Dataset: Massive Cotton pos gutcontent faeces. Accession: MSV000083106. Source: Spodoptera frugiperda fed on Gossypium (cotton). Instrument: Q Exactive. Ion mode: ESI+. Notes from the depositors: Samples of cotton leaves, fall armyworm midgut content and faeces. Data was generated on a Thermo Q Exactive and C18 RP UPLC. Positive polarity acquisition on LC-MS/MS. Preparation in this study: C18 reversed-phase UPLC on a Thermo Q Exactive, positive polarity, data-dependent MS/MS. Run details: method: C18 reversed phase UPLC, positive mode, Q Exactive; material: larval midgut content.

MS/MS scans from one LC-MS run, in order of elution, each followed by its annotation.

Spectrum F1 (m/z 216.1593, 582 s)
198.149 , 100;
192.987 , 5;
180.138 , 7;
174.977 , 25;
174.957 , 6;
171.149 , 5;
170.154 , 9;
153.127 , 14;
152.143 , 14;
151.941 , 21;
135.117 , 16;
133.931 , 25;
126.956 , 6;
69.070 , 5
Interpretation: Likely formula C11H21NO3 ([M+H]+, ion C11H22NO3+). (p = 0.94).
Peaks: 69.070 = C5H9+ | 135.117 = C10H15+ (loss of CH7NO3) | 152.143 = C10H18N+ (loss of CH2O2 + H2O) | 153.127 = C10H17O+ (loss of CH5NO2) | 170.154 = C10H20NO+ (loss of CH2O2) | 180.138 = C11H18NO+ (loss of 2 H2O) | 198.149 = C11H20NO2+ (loss of H2O)
Possible structures for C11H21NO3 [M+H]+ (probability): 11-amino-11-oxoundecanoic acid, NC(=O)CCCCCCCCCC(=O)O (in silico): 0.12 | something else: 0.88

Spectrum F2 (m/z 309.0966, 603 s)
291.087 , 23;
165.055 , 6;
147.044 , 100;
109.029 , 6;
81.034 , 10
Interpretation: Ion formula C15H17O7+; adduct and structure open. (p = 1.00).
Peaks: 81.034 = C5H5O+ | 109.029 = C6H5O2+ | 147.044 = C9H7O2+ | 165.055 = C9H9O3+ | 291.087 = C15H15O6+ (loss of H2O)

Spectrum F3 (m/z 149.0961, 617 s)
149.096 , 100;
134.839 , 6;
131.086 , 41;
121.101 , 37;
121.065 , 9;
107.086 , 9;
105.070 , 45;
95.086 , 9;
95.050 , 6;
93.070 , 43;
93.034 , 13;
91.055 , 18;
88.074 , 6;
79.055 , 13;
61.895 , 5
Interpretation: Ion formula C10H13O+; adduct and structure open. (p = 1.00).
Peaks: 79.055 = C6H7+ (loss of C4H6O) | 91.055 = C7H7+ (loss of C3H6O) | 93.034 = C6H5O+ (loss of C4H8) | 93.070 = C7H9+ (loss of C3H4O) | 95.050 = C6H7O+ (loss of C4H6) | 95.086 = C7H11+ (loss of C3H2O) | 105.070 = C8H9+ (loss of C2H4O) | 107.086 = C8H11+ (loss of C2H2O) | 121.065 = C8H9O+ (loss of C2H4) | 121.101 = C9H13+ (loss of CO) | 131.086 = C10H11+ (loss of H2O) | 149.096 = precursor

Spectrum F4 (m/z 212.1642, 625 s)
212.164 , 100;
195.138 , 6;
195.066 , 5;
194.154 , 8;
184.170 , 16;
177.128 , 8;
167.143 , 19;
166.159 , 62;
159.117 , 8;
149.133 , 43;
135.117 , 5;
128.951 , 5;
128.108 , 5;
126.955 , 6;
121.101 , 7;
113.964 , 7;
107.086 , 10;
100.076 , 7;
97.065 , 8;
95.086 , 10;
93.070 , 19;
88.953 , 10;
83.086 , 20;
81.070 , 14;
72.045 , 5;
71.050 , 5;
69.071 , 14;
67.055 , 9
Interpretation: Ion formula C12H22NO2+; adduct and structure open. (p = 1.00).
Peaks: 67.055 = C5H7+ | 69.071 = C5H9+ | 71.050 = C4H7O+ | 72.045 = C3H6NO+ | 81.070 = C6H9+ | 83.086 = C6H11+ | 93.070 = C7H9+ | 95.086 = C7H11+ | 97.065 = C6H9O+ | 100.076 = C5H10NO+ | 107.086 = C8H11+ | 121.101 = C9H13+ (loss of C3H9NO2) | 128.108 = C7H14NO+ (loss of C5H8O) | 135.117 = C10H15+ (loss of C2H7NO2) | 149.133 = C11H17+ (loss of CH5NO2) | 159.117 = C12H15+ (loss of 2 H2O + NH3) | 166.159 = C11H20N+ (loss of CH2O2) | 167.143 = C11H19O+ (loss of CH3NO) | 177.128 = C12H17O+ (loss of H2O + NH3) | 184.170 = C11H22NO+ (loss of CO) | 194.154 = C12H20NO+ (loss of H2O) | 195.138 = C12H19O2+ (loss of NH3) | 212.164 = precursor

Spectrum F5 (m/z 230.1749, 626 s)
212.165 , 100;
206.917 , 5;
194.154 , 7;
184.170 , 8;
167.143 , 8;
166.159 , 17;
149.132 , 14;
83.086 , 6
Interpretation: Likely formula C12H23NO3 ([M+H]+, ion C12H24NO3+). (p = 0.97).
Peaks: 83.086 = C6H11+ | 149.132 = C11H17+ (loss of CH7NO3) | 166.159 = C11H20N+ (loss of CH2O2 + H2O) | 167.143 = C11H19O+ (loss of CH5NO2) | 184.170 = C11H22NO+ (loss of CH2O2) | 194.154 = C12H20NO+ (loss of 2 H2O) | 212.165 = C12H22NO2+ (loss of H2O)
Possible structures for C12H23NO3 [M+H]+ (probability): 12-amino-12-oxododecanoic acid, NC(=O)CCCCCCCCCCC(=O)O (in silico): 0.21 | something else: 0.79

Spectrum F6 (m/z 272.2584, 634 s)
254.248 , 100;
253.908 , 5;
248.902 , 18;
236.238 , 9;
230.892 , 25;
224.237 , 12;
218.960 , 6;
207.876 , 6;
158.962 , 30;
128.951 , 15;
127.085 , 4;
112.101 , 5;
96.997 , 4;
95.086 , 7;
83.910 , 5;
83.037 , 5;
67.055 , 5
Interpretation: Ion formula C16H34NO2+; adduct and structure open. (p = 0.98).
Peaks: 67.055 = C5H7+ | 95.086 = C7H11+ | 236.238 = C16H30N+ (loss of 2 H2O) | 254.248 = C16H32NO+ (loss of H2O)

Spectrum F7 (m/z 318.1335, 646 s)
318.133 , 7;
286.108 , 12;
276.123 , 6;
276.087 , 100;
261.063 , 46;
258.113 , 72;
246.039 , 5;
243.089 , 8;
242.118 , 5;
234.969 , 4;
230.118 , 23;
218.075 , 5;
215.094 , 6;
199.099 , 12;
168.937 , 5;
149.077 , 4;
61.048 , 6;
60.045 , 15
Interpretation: Ion formula probably C17H20NO5+. (p = 0.89).
Peaks: 60.045 = C2H6NO+ | 199.099 = C13H13NO+• | 230.118 = C14H16NO2+ (loss of C3H4O3) | 242.118 = C15H16NO2+ (loss of C2H4O3) | 258.113 = C15H16NO3+ (loss of C2H4O2) | 261.063 = C13H11NO5+• | 276.087 = C14H14NO5+ (loss of C3H6) | 276.123 = C15H18NO4+ (loss of C2H2O) | 286.108 = C16H16NO4+ (loss of CH4O) | 318.133 = precursor

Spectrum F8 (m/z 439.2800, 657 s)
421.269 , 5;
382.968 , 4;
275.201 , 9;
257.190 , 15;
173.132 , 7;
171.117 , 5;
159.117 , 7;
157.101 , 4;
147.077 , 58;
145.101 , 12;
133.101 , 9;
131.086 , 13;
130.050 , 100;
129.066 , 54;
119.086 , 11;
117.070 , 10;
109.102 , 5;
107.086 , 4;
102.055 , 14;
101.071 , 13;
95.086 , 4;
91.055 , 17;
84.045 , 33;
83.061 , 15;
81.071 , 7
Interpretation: Ion formula C23H39N2O6+; adduct and structure open. (p = 0.96).
Peaks: 81.071 = C6H9+ | 83.061 = C4H7N2+ | 84.045 = C4H6NO+ | 91.055 = C7H7+ | 95.086 = C7H11+ | 101.071 = C4H9N2O+ | 102.055 = C4H8NO2+ | 107.086 = C8H11+ | 109.102 = C8H13+ | 117.070 = C9H9+ | 119.086 = C9H11+ | 129.066 = C5H9N2O2+ | 130.050 = C5H8NO3+ | 131.086 = C10H11+ | 133.101 = C10H13+ | 145.101 = C11H13+ | 147.077 = C5H11N2O3+ | 157.101 = C12H13+ | 159.117 = C12H15+ | 171.117 = C13H15+ | 173.132 = C13H17+ | 257.190 = C18H25O+ | 275.201 = C18H27O2+

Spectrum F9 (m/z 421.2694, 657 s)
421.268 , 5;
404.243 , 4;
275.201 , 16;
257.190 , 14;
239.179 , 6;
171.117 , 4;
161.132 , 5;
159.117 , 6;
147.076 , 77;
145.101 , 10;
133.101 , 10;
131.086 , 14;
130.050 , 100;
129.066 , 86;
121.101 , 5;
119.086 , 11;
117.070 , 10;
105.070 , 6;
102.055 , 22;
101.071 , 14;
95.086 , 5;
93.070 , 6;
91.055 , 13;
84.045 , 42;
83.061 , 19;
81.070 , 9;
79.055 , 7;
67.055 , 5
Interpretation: Level 3: related to FA 18:3 amide of glutamine, with +O -H2 (+13.9793 Da). Formula C23H36N2O5, [M+H]+. Most simply CH2 oxidized to a carbonyl, position undetermined. The scaffold is a hypothesis.
Peaks: 79.055 = C6H7+ | 81.070 = C6H9+ | 83.061 = C4H7N2+ | 84.045 = C4H6NO+ | 91.055 = C7H7+ | 93.070 = C7H9+ | 95.086 = C7H11+ | 101.071 = C4H9N2O+ | 102.055 = C4H8NO2+ | 105.070 = C8H9+ | 117.070 = C9H9+ | 119.086 = C9H11+ | 121.101 = C9H13+ | 129.066 = C5H9N2O2+ | 130.050 = C5H8NO3+ | 131.086 = C10H11+ | 133.101 = C10H13+ | 145.101 = C11H13+ | 147.076 = C5H11N2O3+ | 159.117 = C12H15+ | 257.190 = C18H25O+ | 275.201 = C18H27O2+ | 421.268 = precursor

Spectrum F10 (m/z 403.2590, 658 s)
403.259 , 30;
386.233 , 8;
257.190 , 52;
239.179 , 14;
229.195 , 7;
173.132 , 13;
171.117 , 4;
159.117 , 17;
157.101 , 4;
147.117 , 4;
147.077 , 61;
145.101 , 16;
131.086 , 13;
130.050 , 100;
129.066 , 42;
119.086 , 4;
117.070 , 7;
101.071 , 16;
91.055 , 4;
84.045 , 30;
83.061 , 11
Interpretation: Level 3: related to the [M+H-H2O]+ ion of 3-hydroxylauroyl glutamine, CCCCCCCCCC(O)CC(=O)NC(CCC(N)=O)C(=O)O, with +C6H4 (+76.0313 Da). That gives C23H35N2O4+. The scaffold is a hypothesis.
Peaks: 83.061 = C4H7N2+ | 84.045 = C4H6NO+ | 101.071 = C4H9N2O+ | 129.066 = C5H9N2O2+ | 130.050 = C5H8NO3+ | 131.086 = C10H11+ | 145.101 = C11H13+ | 147.077 = C5H11N2O3+ | 147.117 = C11H15+ | 157.101 = C12H13+ | 159.117 = C12H15+ | 171.117 = C13H15+ | 173.132 = C13H17+ | 257.190 = C18H25O+ | 386.233 = C23H32NO4+ (loss of NH3) | 403.259 = precursor

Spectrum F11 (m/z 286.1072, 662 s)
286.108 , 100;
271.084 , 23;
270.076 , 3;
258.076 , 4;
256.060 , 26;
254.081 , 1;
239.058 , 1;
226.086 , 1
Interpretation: Likely formula C16H15NO4 ([M+H]+, ion C16H16NO4+). (p = 0.76).
Peaks: 226.086 = C14H12NO2+ (loss of C2H4O2) | 254.081 = C15H12NO3+ (loss of CH4O) | 256.060 = C14H10NO4+ (loss of C2H6) | 258.076 = C14H12NO4+ (loss of C2H4) | 270.076 = C15H12NO4+ (loss of CH4) | 271.084 = C15H13NO4+• | 286.108 = precursor
Possible structures for C16H15NO4 [M+H]+ (probability): COc1cc2oc(=O)c3c(c2c2nc(C)oc12)CCCC3: 0.10 | something else: 0.90

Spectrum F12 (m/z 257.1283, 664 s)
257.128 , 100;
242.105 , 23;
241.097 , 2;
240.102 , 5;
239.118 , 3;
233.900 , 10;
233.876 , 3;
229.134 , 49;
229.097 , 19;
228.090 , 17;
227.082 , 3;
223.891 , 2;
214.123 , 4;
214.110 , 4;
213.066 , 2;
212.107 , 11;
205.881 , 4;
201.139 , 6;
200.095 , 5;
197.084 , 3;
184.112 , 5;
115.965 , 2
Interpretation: Ion formula C15H17N2O2+; adduct and structure open. (p = 1.00).
Peaks: 184.112 = C13H14N+ (loss of C2H3NO2) | 200.095 = C12H12N2O+• | 201.139 = C13H17N2+ (loss of C2O2) | 212.107 = C14H14NO+ (loss of CH3NO) | 213.066 = C12H9N2O2+ (loss of C3H8) | 214.123 = C14H16NO+ (loss of HNCO) | 227.082 = C13H11N2O2+ (loss of C2H6) | 228.090 = C13H12N2O2+• | 229.097 = C13H13N2O2+ (loss of C2H4) | 229.134 = C14H17N2O+ (loss of CO) | 239.118 = C15H15N2O+ (loss of H2O) | 240.102 = C15H14NO2+ (loss of NH3) | 241.097 = C14H13N2O2+ (loss of CH4) | 242.105 = C14H14N2O2+• | 257.128 = precursor

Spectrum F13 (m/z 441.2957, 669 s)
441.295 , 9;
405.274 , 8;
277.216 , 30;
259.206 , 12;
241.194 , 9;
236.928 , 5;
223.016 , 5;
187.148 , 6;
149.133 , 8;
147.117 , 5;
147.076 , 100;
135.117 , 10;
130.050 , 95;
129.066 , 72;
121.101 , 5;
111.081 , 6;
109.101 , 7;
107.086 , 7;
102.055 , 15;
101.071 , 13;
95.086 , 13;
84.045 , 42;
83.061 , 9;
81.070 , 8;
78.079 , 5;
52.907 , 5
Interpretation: Likely formula C23H40N2O6 ([M+H]+, ion C23H41N2O6+). Class: Carboxylic acids and derivatives. (p = 0.90).
Peaks: 81.070 = C6H9+ | 83.061 = C4H7N2+ | 84.045 = C4H6NO+ | 95.086 = C7H11+ | 101.071 = C4H9N2O+ | 102.055 = C4H8NO2+ | 107.086 = C8H11+ | 109.101 = C8H13+ | 111.081 = C7H11O+ | 121.101 = C9H13+ | 129.066 = C5H9N2O2+ | 130.050 = C5H8NO3+ | 135.117 = C10H15+ | 147.076 = C5H11N2O3+ | 147.117 = C11H15+ | 149.133 = C11H17+ | 187.148 = C14H19+ | 259.206 = C18H27O+ | 277.216 = C18H29O2+ | 441.295 = precursor

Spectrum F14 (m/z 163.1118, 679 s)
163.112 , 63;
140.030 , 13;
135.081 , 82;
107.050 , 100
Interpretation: Ion formula C11H15O+; adduct and structure open. (p = 1.00).
Peaks: 107.050 = C7H7O+ (loss of C4H8) | 135.081 = C9H11O+ (loss of C2H4) | 163.112 = precursor

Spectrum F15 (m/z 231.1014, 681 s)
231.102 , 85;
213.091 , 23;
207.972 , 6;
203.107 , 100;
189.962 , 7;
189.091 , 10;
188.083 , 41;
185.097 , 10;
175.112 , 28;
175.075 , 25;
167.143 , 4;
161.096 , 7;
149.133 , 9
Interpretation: Ion formula C14H15O3+; adduct and structure open. (p = 1.00).
Peaks: 161.096 = C11H13O+ (loss of C3H2O2) | 175.075 = C11H11O2+ (loss of C3H4O) | 175.112 = C12H15O+ (loss of C2O2) | 185.097 = C13H13O+ (loss of CH2O2) | 188.083 = C12H12O2+• | 189.091 = C12H13O2+ (loss of C2H2O) | 203.107 = C13H15O2+ (loss of CO) | 213.091 = C14H13O2+ (loss of H2O) | 231.102 = precursor

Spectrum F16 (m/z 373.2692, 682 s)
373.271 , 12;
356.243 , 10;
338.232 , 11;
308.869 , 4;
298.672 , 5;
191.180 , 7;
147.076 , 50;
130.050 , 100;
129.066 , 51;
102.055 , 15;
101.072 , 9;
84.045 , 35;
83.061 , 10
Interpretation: Likely formula C19H36N2O5 ([M+H]+, ion C19H37N2O5+). (p = 0.98).
Peaks: 83.061 = C4H7N2+ | 84.045 = C4H6NO+ | 101.072 = C4H9N2O+ | 102.055 = C4H8NO2+ | 129.066 = C5H9N2O2+ | 130.050 = C5H8NO3+ | 147.076 = C5H11N2O3+ | 191.180 = C14H23+ | 373.271 = precursor
Possible structures for C19H36N2O5 [M+H]+ (probability): 3-hydroxytetradecanoyl glutamine, CCCCCCCCCCCC(O)CC(=O)NC(CCC(N)=O)C(=O)O (in silico): 0.12 | something else: 0.88

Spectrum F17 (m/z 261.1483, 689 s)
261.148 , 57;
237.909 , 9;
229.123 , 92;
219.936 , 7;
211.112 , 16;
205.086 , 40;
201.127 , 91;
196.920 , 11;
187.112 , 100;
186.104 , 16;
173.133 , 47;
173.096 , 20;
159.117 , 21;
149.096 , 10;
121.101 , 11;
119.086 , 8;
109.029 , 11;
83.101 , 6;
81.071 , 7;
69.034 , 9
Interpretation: Ion formula C16H21O3+; adduct and structure open. Class: Prenol lipids. (p = 1.00).
Peaks: 69.034 = C4H5O+ | 81.071 = C6H9+ | 109.029 = C6H5O2+ | 119.086 = C9H11+ | 121.101 = C9H13+ | 149.096 = C10H13O+ | 159.117 = C12H15+ | 173.096 = C12H13O+ (loss of C4H8O2) | 173.133 = C13H17+ (loss of C3H4O3) | 186.104 = C13H14O+• | 187.112 = C13H15O+ (loss of C3H6O2) | 201.127 = C14H17O+ (loss of C2H4O2) | 205.086 = C12H13O3+ (loss of C4H8) | 211.112 = C15H15O+ (loss of CH6O2) | 229.123 = C15H17O2+ (loss of CH4O) | 261.148 = precursor

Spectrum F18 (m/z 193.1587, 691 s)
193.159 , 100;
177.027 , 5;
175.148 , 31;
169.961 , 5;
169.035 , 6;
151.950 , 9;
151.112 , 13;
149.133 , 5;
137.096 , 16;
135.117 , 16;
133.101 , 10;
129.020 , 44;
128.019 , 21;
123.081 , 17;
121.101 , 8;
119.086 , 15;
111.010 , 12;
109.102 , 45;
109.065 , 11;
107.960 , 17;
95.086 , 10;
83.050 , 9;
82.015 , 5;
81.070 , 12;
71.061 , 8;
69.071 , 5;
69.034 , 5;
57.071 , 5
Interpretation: Ion formula C13H21O+; adduct and structure open. (p = 0.95).
Peaks: 57.071 = C4H9+ | 69.034 = C4H5O+ | 69.071 = C5H9+ | 81.070 = C6H9+ | 83.050 = C5H7O+ | 95.086 = C7H11+ (loss of C6H10O) | 109.065 = C7H9O+ (loss of C6H12) | 109.102 = C8H13+ (loss of C5H8O) | 119.086 = C9H11+ (loss of C4H10O) | 121.101 = C9H13+ (loss of C4H8O) | 123.081 = C8H11O+ (loss of C5H10) | 133.101 = C10H13+ (loss of C3H8O) | 135.117 = C10H15+ (loss of C3H6O) | 137.096 = C9H13O+ (loss of C4H8) | 149.133 = C11H17+ (loss of C2H4O) | 151.112 = C10H15O+ (loss of C3H6) | 175.148 = C13H19+ (loss of H2O) | 193.159 = precursor
Possible structures for C13H20O [M+H]+ (probability): 1-(6,6-dimethylcyclohexen-1-yl)-2-methylbut-2-en-1-one, CC=C(C)C(=O)C1=CCCCC1(C)C: 0.05 | Ionone, CC(=O)C=CC1C(C)=CCCC1(C)C: 0.05 | CC(C)=CC(=O)C1CC=C(C)C1(C)C: 0.04 | 1-(3,3-dimethylcyclohexen-1-yl)-2-methylbut-2-en-1-one, CC=C(C)C(=O)C1=CC(C)(C)CCC1: 0.03 | something else: 0.83

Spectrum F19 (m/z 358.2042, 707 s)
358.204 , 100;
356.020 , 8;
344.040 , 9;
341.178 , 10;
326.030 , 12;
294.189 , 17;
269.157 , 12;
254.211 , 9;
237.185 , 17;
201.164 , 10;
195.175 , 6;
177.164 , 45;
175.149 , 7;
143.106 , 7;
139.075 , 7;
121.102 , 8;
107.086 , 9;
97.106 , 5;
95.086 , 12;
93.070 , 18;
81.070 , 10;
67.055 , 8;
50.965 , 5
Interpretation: Ion formula probably C18H32NO4S+. (p = 0.79).
Peaks: 67.055 = C5H7+ | 81.070 = C6H9+ | 93.070 = C7H9+ | 95.086 = C7H11+ | 107.086 = C8H11+ | 121.102 = C9H13+ | 139.075 = C8H11O2+ | 143.106 = C8H15O2+ | 175.149 = C13H19+ | 177.164 = C13H21+ | 195.175 = C13H23O+ | 201.164 = C15H21+ | 237.185 = C15H25O2+ | 269.157 = C15H25O2S+ (loss of C3H7NO2) | 294.189 = C17H28NOS+ (loss of CH2O2 + H2O) | 341.178 = C18H29O4S+ (loss of NH3) | 358.204 = precursor

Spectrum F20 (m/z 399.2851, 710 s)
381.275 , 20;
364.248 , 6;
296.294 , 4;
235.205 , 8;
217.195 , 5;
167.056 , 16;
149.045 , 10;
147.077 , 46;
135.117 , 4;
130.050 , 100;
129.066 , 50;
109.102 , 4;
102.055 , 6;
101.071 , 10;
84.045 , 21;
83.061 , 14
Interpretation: Likely formula C21H38N2O5 ([M+H]+, ion C21H39N2O5+). (p = 0.95).
Peaks: 83.061 = C4H7N2+ | 84.045 = C4H6NO+ | 101.071 = C4H9N2O+ | 102.055 = C4H8NO2+ | 109.102 = C8H13+ | 129.066 = C5H9N2O2+ | 130.050 = C5H8NO3+ | 135.117 = C10H15+ | 147.077 = C5H11N2O3+ | 149.045 = C5H9O5+ | 217.195 = C16H25+ | 364.248 = C21H34NO4+ (loss of H2O + NH3) | 381.275 = C21H37N2O4+ (loss of H2O)
